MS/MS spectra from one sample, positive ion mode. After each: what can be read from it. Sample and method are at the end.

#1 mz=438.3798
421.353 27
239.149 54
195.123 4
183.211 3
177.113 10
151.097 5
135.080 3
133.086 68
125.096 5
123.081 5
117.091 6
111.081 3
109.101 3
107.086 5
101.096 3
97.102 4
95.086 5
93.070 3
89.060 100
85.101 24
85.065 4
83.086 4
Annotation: Ion C23H52NO6+, likely [M+NH4]+ of C23H48O6; structure open. Likely class: Organooxygen compounds. RT 660 s.
Ranked candidates for C23H48O6 [M+NH4]+: 2-[2-[2-[2-(2-tridecoxyethoxy)ethoxy]ethoxy]ethoxy]ethanol, CCCCCCCCCCCCCOCCOCCOCCOCCOCCO 30%; not listed 70%
Fragment ions: m/z 85.101 C6H13+; m/z 95.086 C7H11+; m/z 97.102 C7H13+; m/z 107.086 C8H11+; m/z 117.091 C6H13O2+; m/z 151.097 C6H15O4+; m/z 195.123 C8H19O5+; m/z 239.149 C10H23O6+; m/z 421.353 C23H49O6+ (loss of NH3)

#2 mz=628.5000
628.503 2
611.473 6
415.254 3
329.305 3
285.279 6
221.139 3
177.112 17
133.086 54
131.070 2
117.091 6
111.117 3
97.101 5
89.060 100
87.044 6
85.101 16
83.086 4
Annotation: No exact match. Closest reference: Polidocanol, CCCCCCCCCCCCOCCOCCOCCOCCOCCOCCOCCOCCOCCO ([M+NH4]+ 600.4681), shifted by +28.0313 (+C2H4). Ion C32H70NO10+, neutral C32H66O10. Reads as C2H4 more (chain two carbons longer, or two methyls). RT 678 s.
Fragment ions: m/z 83.086 C6H11+; m/z 85.101 C6H13+; m/z 87.044 C4H7O2+; m/z 89.060 C4H9O2+; m/z 97.101 C7H13+; m/z 111.117 C8H15+; m/z 117.091 C6H13O2+; m/z 131.070 C6H11O3+; m/z 177.112 C8H17O4+; m/z 221.139 C10H21O5+; m/z 285.279 C18H37O2+; m/z 329.305 C20H41O3+; m/z 415.254 C18H39O10+; m/z 611.473 C32H67O10+ (loss of NH3); m/z 628.503 C32H70NO10+ (precursor)

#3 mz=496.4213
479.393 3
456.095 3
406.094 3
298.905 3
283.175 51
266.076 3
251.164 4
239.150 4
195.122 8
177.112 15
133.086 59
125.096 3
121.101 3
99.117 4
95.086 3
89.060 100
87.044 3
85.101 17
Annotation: Ion C26H58NO7+, likely [M+NH4]+ of C26H54O7; structure open. Likely class: Organooxygen compounds. RT 679 s.
Ranked candidates for C26H54O7 [M+NH4]+: 3,6,9,12,15,18-Hexaoxadotriacontan-1-ol, CCCCCCCCCCCCCCOCCOCCOCCOCCOCCOCCO 30%; CCCCCCCCCCCCC(C)OCCOCCOCCOCCOCCOCCO (in silico) 7%; not listed 63%
Fragment ions: m/z 85.101 C6H13+; m/z 99.117 C7H15+; m/z 195.122 C8H19O5+; m/z 283.175 C12H27O7+

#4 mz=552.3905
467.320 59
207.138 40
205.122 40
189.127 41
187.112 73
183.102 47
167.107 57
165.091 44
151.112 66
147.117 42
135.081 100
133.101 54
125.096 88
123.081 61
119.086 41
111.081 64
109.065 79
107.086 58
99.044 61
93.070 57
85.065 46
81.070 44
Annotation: Ion C31H54NO7+, likely [M+NH4]+ of C31H50O7; structure open. RT 646 s.
Fragment ions: m/z 81.070 C6H9+; m/z 85.065 C5H9O+; m/z 93.070 C7H9+; m/z 99.044 C5H7O2+; m/z 107.086 C8H11+; m/z 109.065 C7H9O+; m/z 111.081 C7H11O+; m/z 119.086 C9H11+; m/z 147.117 C11H15+; m/z 151.112 C10H15O+; m/z 167.107 C10H15O2+; m/z 183.102 C10H15O3+; m/z 187.112 C13H15O+; m/z 189.127 C13H17O+; m/z 205.122 C13H17O2+; m/z 207.138 C13H19O2+

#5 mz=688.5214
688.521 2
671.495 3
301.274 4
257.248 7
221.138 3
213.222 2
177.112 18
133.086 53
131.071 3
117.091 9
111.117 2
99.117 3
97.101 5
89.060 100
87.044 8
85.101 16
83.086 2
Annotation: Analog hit: Polidocanol | CCCCCCCCCCCCOCCOCCOCCOCCOCCOCCOCCOCCOCCO | [M+NH4]+ | delta +88.0524 | +C4H8O2. Ion C34H74NO12+, neutral C34H70O12. Treat the relationship as a lead only. RT 649 s.
Fragment ions: m/z 83.086 C6H11+; m/z 85.101 C6H13+; m/z 87.044 C4H7O2+; m/z 89.060 C4H9O2+; m/z 97.101 C7H13+; m/z 99.117 C7H15+; m/z 111.117 C8H15+; m/z 117.091 C6H13O2+; m/z 131.071 C6H11O3+; m/z 177.112 C8H17O4+; m/z 213.222 C14H29O+; m/z 221.138 C10H21O5+; m/z 257.248 C16H33O2+; m/z 301.274 C18H37O3+; m/z 671.495 C34H71O12+ (loss of NH3); m/z 688.521 C34H74NO12+ (precursor)

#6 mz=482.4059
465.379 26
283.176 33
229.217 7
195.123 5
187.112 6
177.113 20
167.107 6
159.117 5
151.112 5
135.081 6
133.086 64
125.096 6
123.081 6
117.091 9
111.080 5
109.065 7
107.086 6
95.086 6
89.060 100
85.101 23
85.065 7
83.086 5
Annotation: Ion C25H56NO7+, likely [M+NH4]+ of C25H52O7; structure open. Likely class: Organooxygen compounds. RT 659 s.
Ranked candidates for C25H52O7 [M+NH4]+: CCCCCCCCCCCCCOCCOCCOCCOCCOCCOCCO 30%; CC(C)CCCCCCCCCCOCCOCCOCCOCCOCCOCCO 9%; not listed 61%
Fragment ions: m/z 83.086 C6H11+; m/z 85.065 C5H9O+; m/z 85.101 C6H13+; m/z 95.086 C7H11+; m/z 107.086 C8H11+; m/z 109.065 C7H9O+; m/z 111.080 C7H11O+; m/z 117.091 C6H13O2+; m/z 151.112 C10H15O+; m/z 159.117 C12H15+; m/z 167.107 C10H15O2+; m/z 187.112 C13H15O+; m/z 195.123 C8H19O5+; m/z 229.217 C14H29O2+; m/z 283.176 C12H27O7+; m/z 465.379 C25H53O7+ (loss of NH3)

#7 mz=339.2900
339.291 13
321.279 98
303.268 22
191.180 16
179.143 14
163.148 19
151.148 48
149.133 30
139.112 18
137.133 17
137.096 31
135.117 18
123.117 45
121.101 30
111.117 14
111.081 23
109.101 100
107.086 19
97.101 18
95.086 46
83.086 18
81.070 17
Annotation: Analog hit: FA 18:2 | [M+H]+ | delta +58.0419 | +C3H6O. Ion C21H39O3+, neutral C21H38O3. Treat the relationship as a lead only. RT 647 s.
Fragment ions: m/z 81.070 C6H9+; m/z 83.086 C6H11+; m/z 95.086 C7H11+; m/z 97.101 C7H13+; m/z 107.086 C8H11+; m/z 109.101 C8H13+; m/z 111.081 C7H11O+; m/z 111.117 C8H15+; m/z 123.117 C9H15+; m/z 135.117 C10H15+; m/z 137.096 C9H13O+; m/z 137.133 C10H17+; m/z 139.112 C9H15O+; m/z 149.133 C11H17+; m/z 151.148 C11H19+; m/z 163.148 C12H19+; m/z 179.143 C12H19O+; m/z 303.268 C21H35O+ (loss of 2 H2O); m/z 321.279 C21H37O2+ (loss of H2O); m/z 339.291 C21H39O3+ (precursor)

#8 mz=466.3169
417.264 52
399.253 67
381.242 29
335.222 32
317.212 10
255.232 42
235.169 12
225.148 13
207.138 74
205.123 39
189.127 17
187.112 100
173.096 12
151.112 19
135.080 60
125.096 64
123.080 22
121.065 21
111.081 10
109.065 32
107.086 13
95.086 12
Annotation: Ion C26H44NO6+, likely [M+NH4]+ of C26H40O6; structure open. RT 665 s.
Fragment ions: m/z 95.086 C7H11+; m/z 107.086 C8H11+; m/z 109.065 C7H9O+; m/z 111.081 C7H11O+; m/z 121.065 C8H9O+; m/z 151.112 C10H15O+; m/z 173.096 C12H13O+; m/z 187.112 C13H15O+; m/z 189.127 C13H17O+; m/z 205.123 C13H17O2+; m/z 207.138 C13H19O2+; m/z 225.148 C13H21O3+; m/z 235.169 C15H23O2+; m/z 255.232 C16H31O2+; m/z 317.212 C20H29O3+; m/z 335.222 C20H31O4+; m/z 399.253 C25H35O4+ (loss of CH9NO2); m/z 417.264 C25H37O5+ (loss of CH7NO)

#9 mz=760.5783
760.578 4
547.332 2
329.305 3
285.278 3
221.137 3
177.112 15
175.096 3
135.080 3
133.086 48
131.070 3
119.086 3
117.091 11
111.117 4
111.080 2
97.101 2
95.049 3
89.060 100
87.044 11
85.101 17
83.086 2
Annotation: Ion C38H82NO13+, likely [M+NH4]+ of C38H78O13; structure open. Likely class: Organooxygen compounds. RT 676 s.
Ranked candidates for C38H78O13 [M+NH4]+: CCCCCCCCCCCCCCOCCOCCOCCOCCOCCOCCOCCOCCOCCOCCOCCOCCO 30%; not listed 70%
Fragment ions: m/z 85.101 C6H13+; m/z 87.044 C4H7O2+; m/z 89.060 C4H9O2+; m/z 117.091 C6H13O2+; m/z 177.112 C8H17O4+; m/z 760.578 C38H82NO13+ (precursor)

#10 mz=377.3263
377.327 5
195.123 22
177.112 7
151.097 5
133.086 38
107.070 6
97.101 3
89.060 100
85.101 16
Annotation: Ion C21H45O5+, likely [M+H]+ of C21H44O5; structure open. Likely class: Organooxygen compounds. RT 668 s.
Ranked candidates for C21H44O5 [M+H]+: 2-[2-[2-(2-tridecoxyethoxy)ethoxy]ethoxy]ethanol, CCCCCCCCCCCCCOCCOCCOCCOCCO 43%; 2-[2-[2-[2-(11-methyldodecoxy)ethoxy]ethoxy]ethoxy]ethanol, CC(C)CCCCCCCCCCOCCOCCOCCOCCO 5%; not listed 52%
Fragment ions: m/z 85.101 C6H13+; m/z 107.070 C4H11O3+; m/z 151.097 C6H15O4+; m/z 195.123 C8H19O5+; m/z 377.327 C21H45O5+ (precursor)

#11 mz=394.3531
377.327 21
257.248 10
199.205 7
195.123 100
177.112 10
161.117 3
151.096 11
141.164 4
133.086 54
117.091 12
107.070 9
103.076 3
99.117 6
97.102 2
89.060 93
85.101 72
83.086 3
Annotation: Ion C21H48NO5+, likely [M+NH4]+ of C21H44O5; structure open. Likely class: Organooxygen compounds. RT 667 s.
Ranked candidates for C21H44O5 [M+NH4]+: 2-[2-[2-(2-tridecoxyethoxy)ethoxy]ethoxy]ethanol, CCCCCCCCCCCCCOCCOCCOCCOCCO 39%; 2-[2-[2-[2-(11-methyldodecoxy)ethoxy]ethoxy]ethoxy]ethanol, CC(C)CCCCCCCCCCOCCOCCOCCOCCO 11%; CCCCCCCCCC(C)CCOCCOCCOCCOCCO (in silico) 3%; not listed 47%
Fragment ions: m/z 85.101 C6H13+; m/z 99.117 C7H15+; m/z 107.070 C4H11O3+; m/z 117.091 C6H13O2+; m/z 141.164 C10H21+; m/z 151.096 C6H15O4+; m/z 195.123 C8H19O5+; m/z 199.205 C13H27O+; m/z 377.327 C21H45O5+ (loss of NH3)

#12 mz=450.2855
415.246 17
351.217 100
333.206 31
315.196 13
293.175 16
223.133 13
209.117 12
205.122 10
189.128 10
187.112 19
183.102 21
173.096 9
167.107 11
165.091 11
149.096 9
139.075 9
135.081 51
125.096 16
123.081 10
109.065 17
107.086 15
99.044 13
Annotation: Ion C25H40NO6+, likely [M+NH4]+ of C25H36O6; structure open. RT 634 s.
Fragment ions: m/z 99.044 C5H7O2+; m/z 107.086 C8H11+; m/z 109.065 C7H9O+; m/z 139.075 C8H11O2+; m/z 167.107 C10H15O2+; m/z 173.096 C12H13O+; m/z 183.102 C10H15O3+; m/z 187.112 C13H15O+; m/z 189.128 C13H17O+; m/z 205.122 C13H17O2+; m/z 209.117 C12H17O3+; m/z 223.133 C13H19O3+; m/z 293.175 C17H25O4+; m/z 315.196 C20H27O3+; m/z 333.206 C20H29O4+; m/z 351.217 C20H31O5+ (loss of C5H9NO)

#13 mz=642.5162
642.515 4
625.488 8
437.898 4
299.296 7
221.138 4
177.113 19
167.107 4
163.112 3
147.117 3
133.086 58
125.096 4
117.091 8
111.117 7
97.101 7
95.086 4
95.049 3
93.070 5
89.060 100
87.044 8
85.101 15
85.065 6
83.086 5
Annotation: Level 3: related to the [M+NH4]+ ion of Polidocanol, CCCCCCCCCCCCOCCOCCOCCOCCOCCOCCOCCOCCOCCO, with +C3H6 (+42.0470 Da). That gives C33H68O10 ([M+NH4]+). The scaffold is a hypothesis. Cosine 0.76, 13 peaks. RT 694 s.
Fragment ions: m/z 83.086 C6H11+; m/z 85.101 C6H13+; m/z 87.044 C4H7O2+; m/z 89.060 C4H9O2+; m/z 97.101 C7H13+; m/z 111.117 C8H15+; m/z 117.091 C6H13O2+; m/z 177.113 C8H17O4+; m/z 221.138 C10H21O5+; m/z 625.488 C33H69O10+ (loss of NH3); m/z 642.515 C33H72NO10+ (precursor)

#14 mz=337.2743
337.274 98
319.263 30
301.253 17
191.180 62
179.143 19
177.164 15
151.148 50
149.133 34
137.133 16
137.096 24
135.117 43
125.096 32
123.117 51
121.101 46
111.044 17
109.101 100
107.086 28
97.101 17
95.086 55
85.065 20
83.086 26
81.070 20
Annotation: The ion is C21H37O3+. RT 641 s.
Fragment ions: m/z 81.070 C6H9+; m/z 83.086 C6H11+; m/z 85.065 C5H9O+; m/z 95.086 C7H11+; m/z 97.101 C7H13+; m/z 107.086 C8H11+; m/z 109.101 C8H13+; m/z 111.044 C6H7O2+; m/z 123.117 C9H15+; m/z 135.117 C10H15+; m/z 137.096 C9H13O+; m/z 137.133 C10H17+; m/z 149.133 C11H17+; m/z 151.148 C11H19+; m/z 177.164 C13H21+; m/z 179.143 C12H19O+; m/z 191.180 C14H23+; m/z 301.253 C21H33O+ (loss of 2 H2O); m/z 319.263 C21H35O2+ (loss of H2O); m/z 337.274 C21H37O3+ (precursor)

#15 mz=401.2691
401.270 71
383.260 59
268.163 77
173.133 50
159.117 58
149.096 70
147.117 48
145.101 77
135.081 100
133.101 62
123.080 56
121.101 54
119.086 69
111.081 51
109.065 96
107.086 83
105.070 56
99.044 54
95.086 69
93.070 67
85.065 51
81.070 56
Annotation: Ion C25H37O4+, likely [M+H]+ of C25H36O4; structure open. RT 630 s.
Fragment ions: m/z 81.070 C6H9+; m/z 85.065 C5H9O+; m/z 93.070 C7H9+; m/z 95.086 C7H11+; m/z 99.044 C5H7O2+; m/z 105.070 C8H9+; m/z 107.086 C8H11+; m/z 109.065 C7H9O+; m/z 111.081 C7H11O+; m/z 119.086 C9H11+; m/z 147.117 C11H15+; m/z 159.117 C12H15+; m/z 173.133 C13H17+; m/z 401.270 C25H37O4+ (precursor)

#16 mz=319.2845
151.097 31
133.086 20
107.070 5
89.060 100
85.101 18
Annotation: Putatively Triethylene Glycol Monododecyl Ether (C18H38O4, [M+H]+): C(COCCOCCO)OCCCCCCCCCCCC Branching and double-bond position are not determined by this spectrum. RT 656 s.
Fragment ions: m/z 85.101 C6H13+; m/z 107.070 C4H11O3+; m/z 151.097 C6H15O4+

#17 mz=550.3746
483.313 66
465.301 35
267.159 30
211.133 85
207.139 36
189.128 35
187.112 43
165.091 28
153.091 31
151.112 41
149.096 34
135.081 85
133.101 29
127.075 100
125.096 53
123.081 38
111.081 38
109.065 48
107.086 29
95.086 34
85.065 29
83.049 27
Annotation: Ion C31H52NO7+, likely [M+NH4]+ of C31H48O7; structure open. RT 658 s.
Fragment ions: m/z 83.049 C5H7O+; m/z 85.065 C5H9O+; m/z 95.086 C7H11+; m/z 107.086 C8H11+; m/z 109.065 C7H9O+; m/z 111.081 C7H11O+; m/z 151.112 C10H15O+; m/z 153.091 C9H13O2+; m/z 187.112 C13H15O+; m/z 189.128 C13H17O+; m/z 207.139 C13H19O2+; m/z 211.133 C12H19O3+; m/z 267.159 C15H23O4+; m/z 465.301 C30H41O4+ (loss of CH11NO3)

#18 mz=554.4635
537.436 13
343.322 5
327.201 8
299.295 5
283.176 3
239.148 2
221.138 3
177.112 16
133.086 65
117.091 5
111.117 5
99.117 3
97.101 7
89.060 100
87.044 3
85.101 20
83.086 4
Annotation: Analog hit: Polidocanol | CCCCCCCCCCCCOCCOCCOCCOCCOCCOCCOCCOCCOCCO | [M+NH4]+ | delta -46.0055 | -CH2O2. Formula C29H60O8, [M+NH4]+. The scaffold is a hypothesis. RT 695 s.
Fragment ions: m/z 83.086 C6H11+; m/z 85.101 C6H13+; m/z 87.044 C4H7O2+; m/z 97.101 C7H13+; m/z 99.117 C7H15+; m/z 111.117 C8H15+; m/z 117.091 C6H13O2+; m/z 239.148 C10H23O6+; m/z 283.176 C12H27O7+; m/z 327.201 C14H31O8+; m/z 537.436 C29H61O8+ (loss of NH3)

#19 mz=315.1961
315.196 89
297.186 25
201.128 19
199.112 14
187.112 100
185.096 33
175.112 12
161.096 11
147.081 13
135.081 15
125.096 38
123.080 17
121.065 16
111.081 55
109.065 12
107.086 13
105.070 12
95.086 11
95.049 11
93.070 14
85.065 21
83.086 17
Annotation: The ion is C20H27O3+. RT 642 s.
Fragment ions: m/z 83.086 C6H11+; m/z 85.065 C5H9O+; m/z 93.070 C7H9+; m/z 95.049 C6H7O+; m/z 95.086 C7H11+; m/z 105.070 C8H9+; m/z 107.086 C8H11+; m/z 109.065 C7H9O+; m/z 111.081 C7H11O+; m/z 121.065 C8H9O+; m/z 147.081 C10H11O+; m/z 161.096 C11H13O+; m/z 175.112 C12H15O+; m/z 185.096 C13H13O+; m/z 187.112 C13H15O+; m/z 199.112 C14H15O+; m/z 201.128 C14H17O+; m/z 297.186 C20H25O2+ (loss of H2O); m/z 315.196 C20H27O3+ (precursor)

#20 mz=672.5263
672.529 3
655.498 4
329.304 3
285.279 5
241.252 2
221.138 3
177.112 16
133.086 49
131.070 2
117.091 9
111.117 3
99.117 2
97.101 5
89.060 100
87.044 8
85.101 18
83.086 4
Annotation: Ion C34H74NO11+, likely [M+NH4]+ of C34H70O11; structure open. Likely class: Organooxygen compounds. RT 678 s.
Ranked candidates for C34H70O11 [M+NH4]+: CCCCCCCCCCCCCCOCCOCCOCCOCCOCCOCCOCCOCCOCCOCCO 50%; not listed 50%
Fragment ions: m/z 83.086 C6H11+; m/z 85.101 C6H13+; m/z 87.044 C4H7O2+; m/z 89.060 C4H9O2+; m/z 97.101 C7H13+; m/z 117.091 C6H13O2+; m/z 177.112 C8H17O4+; m/z 285.279 C18H37O2+; m/z 655.498 C34H71O11+ (loss of NH3); m/z 672.529 C34H74NO11+ (precursor)

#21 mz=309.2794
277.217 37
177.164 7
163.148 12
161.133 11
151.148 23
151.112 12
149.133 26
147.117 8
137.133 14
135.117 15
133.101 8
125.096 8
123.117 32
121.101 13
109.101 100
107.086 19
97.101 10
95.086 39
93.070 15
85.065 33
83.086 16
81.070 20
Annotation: Ion C20H37O2+, likely [M+H]+ of C20H36O2; structure open. RT 660 s.
Fragment ions: m/z 81.070 C6H9+; m/z 83.086 C6H11+; m/z 85.065 C5H9O+; m/z 93.070 C7H9+; m/z 95.086 C7H11+; m/z 97.101 C7H13+; m/z 107.086 C8H11+; m/z 109.101 C8H13+; m/z 123.117 C9H15+; m/z 135.117 C10H15+; m/z 137.133 C10H17+; m/z 147.117 C11H15+; m/z 149.133 C11H17+; m/z 151.112 C10H15O+; m/z 151.148 C11H19+; m/z 161.133 C12H17+; m/z 163.148 C12H19+; m/z 177.164 C13H21+

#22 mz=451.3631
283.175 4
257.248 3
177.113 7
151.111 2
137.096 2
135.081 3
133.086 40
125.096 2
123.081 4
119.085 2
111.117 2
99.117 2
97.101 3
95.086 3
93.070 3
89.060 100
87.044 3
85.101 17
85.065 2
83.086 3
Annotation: The ion is C24H51O7+. Likely class: Organooxygen compounds. RT 654 s.
Fragment ions: m/z 85.101 C6H13+

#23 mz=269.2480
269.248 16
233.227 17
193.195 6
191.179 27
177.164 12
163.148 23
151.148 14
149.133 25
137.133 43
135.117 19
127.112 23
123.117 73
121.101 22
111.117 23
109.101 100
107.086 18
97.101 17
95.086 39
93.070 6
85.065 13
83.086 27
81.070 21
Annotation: Ion C17H33O2+, likely [M+H]+ of C17H32O2; structure open. RT 632 s.
Fragment ions: m/z 81.070 C6H9+; m/z 83.086 C6H11+; m/z 85.065 C5H9O+; m/z 93.070 C7H9+; m/z 95.086 C7H11+; m/z 97.101 C7H13+; m/z 107.086 C8H11+; m/z 109.101 C8H13+; m/z 111.117 C8H15+; m/z 123.117 C9H15+; m/z 127.112 C8H15O+; m/z 135.117 C10H15+; m/z 137.133 C10H17+; m/z 151.148 C11H19+; m/z 191.179 C14H23+ (loss of C3H10O2); m/z 193.195 C14H25+ (loss of C3H8O2); m/z 233.227 C17H29+ (loss of 2 H2O); m/z 269.248 C17H33O2+ (precursor)

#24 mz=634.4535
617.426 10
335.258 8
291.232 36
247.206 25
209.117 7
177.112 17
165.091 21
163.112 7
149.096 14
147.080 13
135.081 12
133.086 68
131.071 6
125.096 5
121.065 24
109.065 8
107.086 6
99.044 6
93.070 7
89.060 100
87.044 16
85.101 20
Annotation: Formula C33H60O10, ion [M+NH4]+. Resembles Nonoxynol-9 (CCCCCCCCCc1ccc(OCCOCCOCCOCCOCCOCCOCCOCCOCCO)cc1) but not peak for peak; possibly an isomer. Class: Benzenoids / Phenol ethers. RT 641 s.
Fragment ions: m/z 85.101 C6H13+; m/z 87.044 C4H7O2+; m/z 89.060 C4H9O2+; m/z 93.070 C7H9+; m/z 121.065 C8H9O+; m/z 131.071 C6H11O3+; m/z 147.080 C10H11O+; m/z 163.112 C11H15O+; m/z 177.112 C8H17O4+; m/z 209.117 C12H17O3+; m/z 247.206 C17H27O+; m/z 291.232 C19H31O2+; m/z 335.258 C21H35O3+; m/z 617.426 C33H61O10+ (loss of NH3)

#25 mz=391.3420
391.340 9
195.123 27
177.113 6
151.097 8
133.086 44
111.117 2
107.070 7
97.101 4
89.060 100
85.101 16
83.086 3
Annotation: The ion is C22H47O5+. Likely class: Organooxygen compounds. RT 683 s.
Fragment ions: m/z 85.101 C6H13+; m/z 97.101 C7H13+; m/z 107.070 C4H11O3+; m/z 151.097 C6H15O4+; m/z 195.123 C8H19O5+; m/z 391.340 C22H47O5+ (precursor)

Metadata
Mass spectrometer: Q Exactive
Sample metadata: run type: blank
Study: DOM - Patagonia Fjord
